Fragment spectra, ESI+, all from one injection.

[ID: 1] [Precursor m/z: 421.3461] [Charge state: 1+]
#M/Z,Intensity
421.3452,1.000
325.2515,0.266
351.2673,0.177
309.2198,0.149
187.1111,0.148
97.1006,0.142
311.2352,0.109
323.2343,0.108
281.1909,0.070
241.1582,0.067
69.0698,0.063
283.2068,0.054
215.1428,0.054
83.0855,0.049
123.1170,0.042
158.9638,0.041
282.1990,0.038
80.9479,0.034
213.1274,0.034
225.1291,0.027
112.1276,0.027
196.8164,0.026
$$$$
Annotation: Ion formula C30H45O+; adduct and structure open. RT 13.4 min.
Peak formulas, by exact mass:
69.0698 C5H9+
83.0855 C6H11+
97.1006 C7H13+
123.1170 C9H15+
187.1111 C13H15O+
213.1274 C15H17O+
215.1428 C15H19O+
241.1582 C17H21O+ (C13H24 lost)
309.2198 C22H29O+ (C8H16 lost)
311.2352 C22H31O+ (C8H14 lost)
325.2515 C23H33O+ (C7H12 lost)
351.2673 C25H35O+ (C5H10 lost)
421.3452 C30H45O+ (precursor)

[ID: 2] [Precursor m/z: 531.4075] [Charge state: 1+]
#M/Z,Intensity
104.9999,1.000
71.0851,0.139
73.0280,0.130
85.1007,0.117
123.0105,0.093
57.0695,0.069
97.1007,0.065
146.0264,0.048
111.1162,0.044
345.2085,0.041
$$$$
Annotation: [M+H]+ of C30H58O5S; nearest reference CCCCCCCCCCCCOC(=O)CCSCCC(=O)OCCCCCCC(O)CCCCC, or a close isomer. Chain, branch and double-bond positions are not determined. Compound class: Carboxylic acids and derivatives. RT 12.5 min.
Peak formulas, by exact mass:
71.0851 C5H11+
73.0280 C3H5O2+
85.1007 C6H13+
97.1007 C7H13+
104.9999 C3H5O2S+
111.1162 C8H15+
123.0105 C3H7O3S+
345.2085 C18H33O4S+ (C12H26O lost)

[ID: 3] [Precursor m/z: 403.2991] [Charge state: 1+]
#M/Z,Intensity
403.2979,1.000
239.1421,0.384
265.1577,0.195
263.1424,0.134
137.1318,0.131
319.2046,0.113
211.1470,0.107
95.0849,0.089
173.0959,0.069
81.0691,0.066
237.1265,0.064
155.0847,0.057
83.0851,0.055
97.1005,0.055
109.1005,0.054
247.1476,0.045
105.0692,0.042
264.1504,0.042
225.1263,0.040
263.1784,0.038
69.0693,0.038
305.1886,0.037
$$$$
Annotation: The ion is best explained as C29H39O+. RT 11.8 min.
Peak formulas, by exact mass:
69.0693 C5H9+
81.0691 C6H9+
83.0851 C6H11+
95.0849 C7H11+
97.1005 C7H13+
105.0692 C8H9+
109.1005 C8H13+
137.1318 C10H17+
155.0847 C12H11+
173.0959 C12H13O+
211.1470 C16H19+ (C13H20O lost)
225.1263 C16H17O+ (C13H22 lost)
237.1265 C17H17O+ (C12H22 lost)
239.1421 C17H19O+ (C12H20 lost)
247.1476 C19H19+ (C10H20O lost)
263.1424 C19H19O+ (C10H20 lost)
263.1784 C20H23+ (C9H16O lost)
264.1504 C19H20O+•
265.1577 C19H21O+ (C10H18 lost)
305.1886 C22H25O+ (C7H14 lost)
319.2046 C23H27O+ (C6H12 lost)
403.2979 C29H39O+ (precursor)

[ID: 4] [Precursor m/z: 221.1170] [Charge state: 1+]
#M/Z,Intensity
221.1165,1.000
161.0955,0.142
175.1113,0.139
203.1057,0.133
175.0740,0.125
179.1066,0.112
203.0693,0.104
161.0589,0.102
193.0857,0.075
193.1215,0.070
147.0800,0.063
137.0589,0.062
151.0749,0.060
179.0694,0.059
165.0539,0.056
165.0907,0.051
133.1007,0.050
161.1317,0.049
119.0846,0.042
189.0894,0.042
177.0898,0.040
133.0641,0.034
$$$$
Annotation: Ion formula C13H17O3+; adduct and structure open. RT 14.6 min.
Peak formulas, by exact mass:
119.0846 C9H11+ (C4H6O3 lost)
133.0641 C9H9O+ (C4H8O2 lost)
133.1007 C10H13+ (C3H4O3 lost)
137.0589 C8H9O2+ (C5H8O lost)
147.0800 C10H11O+ (C3H6O2 lost)
151.0749 C9H11O2+ (C4H6O lost)
161.0589 C10H9O2+ (C3H8O lost)
161.0955 C11H13O+ (C2H4O2 lost)
165.0539 C9H9O3+ (C4H8 lost)
165.0907 C10H13O2+ (C3H4O lost)
175.0740 C11H11O2+ (C2H6O lost)
175.1113 C12H15O+ (CH2O2 lost)
177.0898 C11H13O2+ (C2H4O lost)
179.0694 C10H11O3+ (C3H6 lost)
179.1066 C11H15O2+ (C2H2O lost)
189.0894 C12H13O2+ (CH4O lost)
193.0857 C11H13O3+ (C2H4 lost)
193.1215 C12H17O2+ (CO lost)
203.1057 C13H15O2+ (H2O lost)
221.1165 C13H17O3+ (precursor)

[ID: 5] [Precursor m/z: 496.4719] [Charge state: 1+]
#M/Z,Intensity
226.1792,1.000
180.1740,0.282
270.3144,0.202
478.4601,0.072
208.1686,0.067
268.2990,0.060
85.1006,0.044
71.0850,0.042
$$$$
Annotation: C31H62NO3+; most likely C31H61NO3 as [M+H]+. No structure assigned. Likely class: Fatty Acyls. RT 12.3 min.
Peak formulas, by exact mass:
71.0850 C5H11+
85.1006 C6H13+
180.1740 C12H22N+
208.1686 C13H22NO+
226.1792 C13H24NO2+
268.2990 C18H38N+
270.3144 C18H40N+
478.4601 C31H60NO2+ (H2O lost)
Chance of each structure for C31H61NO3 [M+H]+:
CCCCCCCCCCCCCCCCCCNC(=O)CCCCCCCCCCCC(=O)O (in silico) 0.22
none of these 0.78

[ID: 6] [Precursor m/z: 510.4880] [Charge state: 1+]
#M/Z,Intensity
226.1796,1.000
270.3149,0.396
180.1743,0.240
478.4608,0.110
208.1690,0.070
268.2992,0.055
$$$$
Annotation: C32H64NO3+; most likely C32H63NO3 as [M+H]+. No structure assigned. Likely class: Fatty Acyls. RT 13.5 min.
Peak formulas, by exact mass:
180.1743 C12H22N+
208.1690 C13H22NO+
226.1796 C13H24NO2+
268.2992 C18H38N+
270.3149 C18H40N+
478.4608 C31H60NO2+ (CH4O lost)

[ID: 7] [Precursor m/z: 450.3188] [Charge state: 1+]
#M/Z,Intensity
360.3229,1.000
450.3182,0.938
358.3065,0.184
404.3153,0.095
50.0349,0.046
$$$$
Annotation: Not annotated. RT 13.7 min.

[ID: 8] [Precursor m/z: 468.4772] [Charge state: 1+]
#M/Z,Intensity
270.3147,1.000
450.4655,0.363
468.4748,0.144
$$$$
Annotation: C30H62NO2+; most likely C30H61NO2 as [M+H]+. No structure assigned. RT 12.6 min.
Peak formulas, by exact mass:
270.3147 C18H40N+ (C12H22O2 lost)
450.4655 C30H60NO+ (H2O lost)
468.4748 C30H62NO2+ (precursor)
Chance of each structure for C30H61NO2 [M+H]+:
CCCCCCCCCCCCCCCCCCNC(=O)CCCCCCCCCCCO (in silico) 0.10
CCCCCCCCCCCCCCCCCCNC(=O)CC(O)CCCCCCCCC (in silico) 0.04
none of these 0.86

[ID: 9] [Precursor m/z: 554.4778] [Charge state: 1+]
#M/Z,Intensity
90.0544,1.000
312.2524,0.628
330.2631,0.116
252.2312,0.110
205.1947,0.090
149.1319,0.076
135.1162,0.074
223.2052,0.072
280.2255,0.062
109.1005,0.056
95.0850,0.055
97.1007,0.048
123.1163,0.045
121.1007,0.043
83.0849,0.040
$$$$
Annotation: Ion formula C33H64NO5+; adduct and structure open. Likely class: Carboxylic acids and derivatives. RT 13.6 min.
Peak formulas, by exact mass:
83.0849 C6H11+
90.0544 C3H8NO2+
95.0850 C7H11+
97.1007 C7H13+
109.1005 C8H13+
121.1007 C9H13+
123.1163 C9H15+
135.1162 C10H15+
149.1319 C11H17+
205.1947 C15H25+
223.2052 C15H27O+
252.2312 C16H30NO+
280.2255 C17H30NO2+
312.2524 C18H34NO3+
330.2631 C18H36NO4+

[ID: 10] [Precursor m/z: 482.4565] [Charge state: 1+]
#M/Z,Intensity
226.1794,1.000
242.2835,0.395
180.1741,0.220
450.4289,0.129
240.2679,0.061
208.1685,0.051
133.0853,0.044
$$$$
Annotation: C30H60NO3+; most likely C30H59NO3 as [M+H]+. No structure assigned. Likely class: Fatty Acyls. RT 12.5 min.
Peak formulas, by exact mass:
180.1741 C12H22N+
208.1685 C13H22NO+
226.1794 C13H24NO2+
240.2679 C16H34N+
242.2835 C16H36N+
450.4289 C29H56NO2+ (CH4O lost)

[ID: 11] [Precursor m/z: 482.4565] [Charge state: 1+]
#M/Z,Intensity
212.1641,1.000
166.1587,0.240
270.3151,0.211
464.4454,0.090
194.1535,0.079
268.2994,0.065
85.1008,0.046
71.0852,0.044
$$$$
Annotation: C30H60NO3+; most likely C30H59NO3 as [M+H]+. No structure assigned. Likely class: Fatty Acyls. RT 12.0 min.
Peak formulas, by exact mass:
71.0852 C5H11+
85.1008 C6H13+
166.1587 C11H20N+
194.1535 C12H20NO+
212.1641 C12H22NO2+
268.2994 C18H38N+
270.3151 C18H40N+
464.4454 C30H58NO2+ (H2O lost)

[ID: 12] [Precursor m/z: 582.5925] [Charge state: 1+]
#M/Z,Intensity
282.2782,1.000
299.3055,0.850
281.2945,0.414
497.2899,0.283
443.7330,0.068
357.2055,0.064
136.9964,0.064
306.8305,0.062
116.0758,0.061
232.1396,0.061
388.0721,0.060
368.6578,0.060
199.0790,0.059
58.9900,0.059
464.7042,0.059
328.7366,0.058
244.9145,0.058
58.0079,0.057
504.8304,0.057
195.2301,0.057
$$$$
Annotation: Ion formula C36H76N3O2+; adduct and structure open. This ion alone may not settle the call. RT 13.0 min.
Peak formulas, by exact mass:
281.2945 C18H37N2+
282.2782 C18H36NO+
299.3055 C18H39N2O+

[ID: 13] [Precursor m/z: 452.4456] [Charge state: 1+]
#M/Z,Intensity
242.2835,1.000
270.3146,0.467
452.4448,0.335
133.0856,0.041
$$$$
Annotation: Tentative composition C29H58NO2+. RT 12.2 min.
Peak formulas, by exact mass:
242.2835 C16H36N+
270.3146 C18H40N+ (C11H18O2 lost)
452.4448 C29H58NO2+ (precursor)

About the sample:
Source given for the study: environmental samples
Instrument: LTQ Orbitrap Elite
Setting: coastal pier, diel sampling
Method: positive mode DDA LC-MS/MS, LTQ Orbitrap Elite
Extract: PPL solid-phase extraction
Material: seawater dissolved organic matter
Project: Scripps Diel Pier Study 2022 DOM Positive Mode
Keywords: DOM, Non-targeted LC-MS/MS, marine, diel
